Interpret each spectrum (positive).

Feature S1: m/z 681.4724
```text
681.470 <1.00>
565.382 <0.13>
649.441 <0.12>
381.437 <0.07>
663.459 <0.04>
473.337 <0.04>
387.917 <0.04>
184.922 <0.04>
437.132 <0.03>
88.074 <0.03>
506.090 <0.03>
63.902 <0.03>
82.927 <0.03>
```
Unknown. Retention 289 s.

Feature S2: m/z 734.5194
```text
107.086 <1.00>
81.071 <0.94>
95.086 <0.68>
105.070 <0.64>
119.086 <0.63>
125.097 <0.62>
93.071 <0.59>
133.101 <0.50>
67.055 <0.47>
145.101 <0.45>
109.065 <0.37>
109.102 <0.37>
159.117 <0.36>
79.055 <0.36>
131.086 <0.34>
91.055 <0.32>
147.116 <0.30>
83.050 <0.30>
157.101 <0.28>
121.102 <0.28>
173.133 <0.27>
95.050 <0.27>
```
C42H72NO9+; most likely C42H68O9 as [M+NH4]+. No structure assigned. Retention 291 s.
Assigned peaks: 67.055 = C5H7+; 79.055 = C6H7+; 81.071 = C6H9+; 83.050 = C5H7O+; 91.055 = C7H7+; 93.071 = C7H9+; 95.050 = C6H7O+; 95.086 = C7H11+; 105.070 = C8H9+; 107.086 = C8H11+; 109.065 = C7H9O+; 109.102 = C8H13+; 119.086 = C9H11+; 121.102 = C9H13+; 125.097 = C8H13O+; 131.086 = C10H11+; 133.101 = C10H13+; 145.101 = C11H13+; 157.101 = C12H13+; 159.117 = C12H15+; 173.133 = C13H17+

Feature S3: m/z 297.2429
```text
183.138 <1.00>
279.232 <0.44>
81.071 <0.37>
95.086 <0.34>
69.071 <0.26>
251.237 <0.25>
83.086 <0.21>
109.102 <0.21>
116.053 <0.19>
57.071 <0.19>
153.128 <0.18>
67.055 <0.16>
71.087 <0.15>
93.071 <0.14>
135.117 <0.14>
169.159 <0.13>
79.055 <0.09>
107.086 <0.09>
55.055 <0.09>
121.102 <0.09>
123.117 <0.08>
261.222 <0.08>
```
Ion formula C18H33O3+; adduct and structure open. Retention 301 s.
Assigned peaks: 55.055 = C4H7+; 57.071 = C4H9+; 67.055 = C5H7+; 69.071 = C5H9+; 71.087 = C5H11+; 79.055 = C6H7+; 81.071 = C6H9+; 83.086 = C6H11+; 93.071 = C7H9+; 95.086 = C7H11+; 107.086 = C8H11+; 109.102 = C8H13+; 121.102 = C9H13+; 123.117 = C9H15+; 135.117 = C10H15+; 153.128 = C10H17O+; 169.159 = C11H21O+; 183.138 = C11H19O2+; 251.237 = C17H31O+ (loss of CH2O2); 261.222 = C18H29O+ (loss of 2 H2O); 279.232 = C18H31O2+ (loss of H2O)

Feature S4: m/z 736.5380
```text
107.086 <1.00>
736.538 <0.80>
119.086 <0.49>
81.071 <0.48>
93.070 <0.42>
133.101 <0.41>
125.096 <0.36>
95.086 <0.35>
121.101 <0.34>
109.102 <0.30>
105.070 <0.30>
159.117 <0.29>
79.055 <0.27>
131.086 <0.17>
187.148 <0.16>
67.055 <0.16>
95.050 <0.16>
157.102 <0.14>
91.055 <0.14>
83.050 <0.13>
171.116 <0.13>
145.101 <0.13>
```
Level 3: related to the [M+NH4]+ ion of Momordicoside L, CC(CC=CC(C)(C)O)C1CCC2(C)C3C(OC4OC(CO)C(O)C(O)C4O)C=C4C(CCC(O)C4(C)C)C3(C=O)CCC12C, with +C6H12 (+84.0939 Da). Likely C42H70O9, observed as [M+NH4]+. The formula is firmer than the structure. Retention 311 s.
Assigned peaks: 67.055 = C5H7+; 79.055 = C6H7+; 81.071 = C6H9+; 91.055 = C7H7+; 93.070 = C7H9+; 95.086 = C7H11+; 105.070 = C8H9+; 107.086 = C8H11+; 109.102 = C8H13+; 119.086 = C9H11+; 121.101 = C9H13+; 131.086 = C10H11+; 133.101 = C10H13+; 145.101 = C11H13+; 157.102 = C12H13+; 159.117 = C12H15+; 171.116 = C13H15+; 187.148 = C14H19+; 736.538 = C42H74NO9+ precursor

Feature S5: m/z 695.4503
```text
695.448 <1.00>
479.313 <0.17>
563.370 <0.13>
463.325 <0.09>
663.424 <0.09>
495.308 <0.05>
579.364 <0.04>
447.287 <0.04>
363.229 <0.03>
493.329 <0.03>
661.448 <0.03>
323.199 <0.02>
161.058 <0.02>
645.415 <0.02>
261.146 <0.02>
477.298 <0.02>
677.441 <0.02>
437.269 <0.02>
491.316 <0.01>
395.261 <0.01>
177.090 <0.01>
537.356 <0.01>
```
C40H64NaO8+; most likely C40H64O8 as [M+Na]+. No structure assigned. Retention 313 s.
Ranked candidates for C40H64O8 [M+Na]+: CC=CC(O)C(C)C=CC(=O)C(C)C(O)C(C)C1CC(=O)C(OC)=CC(C)=CC(C)C(O)C(CC)C(O)C(C)CC(C)=CC=CC1OC: 0.08; CC=C(C)C(=O)OC1C(OC(=O)C(C)CC)C2(CO)C(CC1(C)C)C1=CCC3C4(C)CCC(O)C(C)(C)C4CCC3(C)C1(C)C(O)C2O: 0.06; not listed: 0.86
Assigned peaks: 161.058 = C8H10NaO2+; 177.090 = C9H14NaO2+; 261.146 = C14H22NaO3+; 323.199 = C20H28NaO2+; 363.229 = C23H32NaO2+; 395.261 = C26H35O3+; 447.287 = C28H40NaO3+; 463.325 = C31H43O3+; 477.298 = C29H42NaO4+; 479.313 = C29H44NaO4+; 491.316 = C30H44NaO4+; 493.329 = C30H46NaO4+; 495.308 = C29H44NaO5+; 563.370 = C34H52NaO5+; 579.364 = C34H52NaO6+; 663.424 = C39H60NaO7+ (loss of CH4O); 677.441 = C40H62NaO7+ (loss of H2O); 695.448 = C40H64NaO8+ precursor

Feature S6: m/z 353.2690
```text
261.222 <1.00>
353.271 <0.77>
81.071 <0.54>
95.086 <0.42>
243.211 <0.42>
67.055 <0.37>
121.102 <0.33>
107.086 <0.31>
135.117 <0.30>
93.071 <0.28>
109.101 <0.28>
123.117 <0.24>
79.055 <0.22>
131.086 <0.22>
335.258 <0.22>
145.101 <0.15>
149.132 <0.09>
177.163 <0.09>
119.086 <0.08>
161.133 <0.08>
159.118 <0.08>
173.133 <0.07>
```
Lipid MG 18:3 (C21H36O4, [M+H]+); chains and positions are not fixed. Retention 313 s.
Assigned peaks: 67.055 = C5H7+; 79.055 = C6H7+; 81.071 = C6H9+; 93.071 = C7H9+; 95.086 = C7H11+; 107.086 = C8H11+; 109.101 = C8H13+; 119.086 = C9H11+; 121.102 = C9H13+; 123.117 = C9H15+; 131.086 = C10H11+; 135.117 = C10H15+; 145.101 = C11H13+; 149.132 = C11H17+; 159.118 = C12H15+; 161.133 = C12H17+; 173.133 = C13H17+; 177.163 = C13H21+; 243.211 = C18H27+; 261.222 = C18H29O+ (loss of C3H8O3); 335.258 = C21H35O3+ (loss of H2O); 353.271 = C21H37O4+ precursor

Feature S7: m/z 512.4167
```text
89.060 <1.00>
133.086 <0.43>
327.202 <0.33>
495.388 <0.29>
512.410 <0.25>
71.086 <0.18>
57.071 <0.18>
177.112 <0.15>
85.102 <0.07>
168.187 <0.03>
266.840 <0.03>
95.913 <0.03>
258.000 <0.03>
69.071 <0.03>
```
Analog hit: Polidocanol | CCCCCCCCCCCCOCCOCCOCCOCCOCCOCCOCCOCCOCCO | [M+NH4]+ | delta -88.0524 | -C4H8O2. That gives C26H54O8 ([M+NH4]+). Treat the relationship as a lead only. Retention 324 s.
Assigned peaks: 57.071 = C4H9+; 69.071 = C5H9+; 71.086 = C5H11+; 85.102 = C6H13+; 89.060 = C4H9O2+; 133.086 = C6H13O3+; 177.112 = C8H17O4+; 327.202 = C14H31O8+; 495.388 = C26H55O8+ (loss of NH3)

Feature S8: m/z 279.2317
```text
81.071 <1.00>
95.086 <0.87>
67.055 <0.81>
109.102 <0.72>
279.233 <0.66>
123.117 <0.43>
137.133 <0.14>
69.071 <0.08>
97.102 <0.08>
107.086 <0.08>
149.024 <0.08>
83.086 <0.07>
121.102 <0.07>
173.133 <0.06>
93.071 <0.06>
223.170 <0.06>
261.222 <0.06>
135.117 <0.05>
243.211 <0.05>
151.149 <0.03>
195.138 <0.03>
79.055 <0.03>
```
Ion formula C18H31O2+; adduct and structure open. Likely class: Fatty Acyls. Retention 333 s.
Assigned peaks: 67.055 = C5H7+; 69.071 = C5H9+; 81.071 = C6H9+; 83.086 = C6H11+; 93.071 = C7H9+; 95.086 = C7H11+; 97.102 = C7H13+; 107.086 = C8H11+; 109.102 = C8H13+; 121.102 = C9H13+; 123.117 = C9H15+; 135.117 = C10H15+; 137.133 = C10H17+; 223.170 = C14H23O2+ (loss of C4H8); 243.211 = C18H27+ (loss of 2 H2O); 261.222 = C18H29O+ (loss of H2O); 279.233 = C18H31O2+ precursor

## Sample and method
Source: Acalypha siamensis
Instrument: Q Exactive
Extract: ethyl acetate (100%)
Material: leaves
Method: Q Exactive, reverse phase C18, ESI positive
Project: sdiv ecometabolomics toydataset
MassIVE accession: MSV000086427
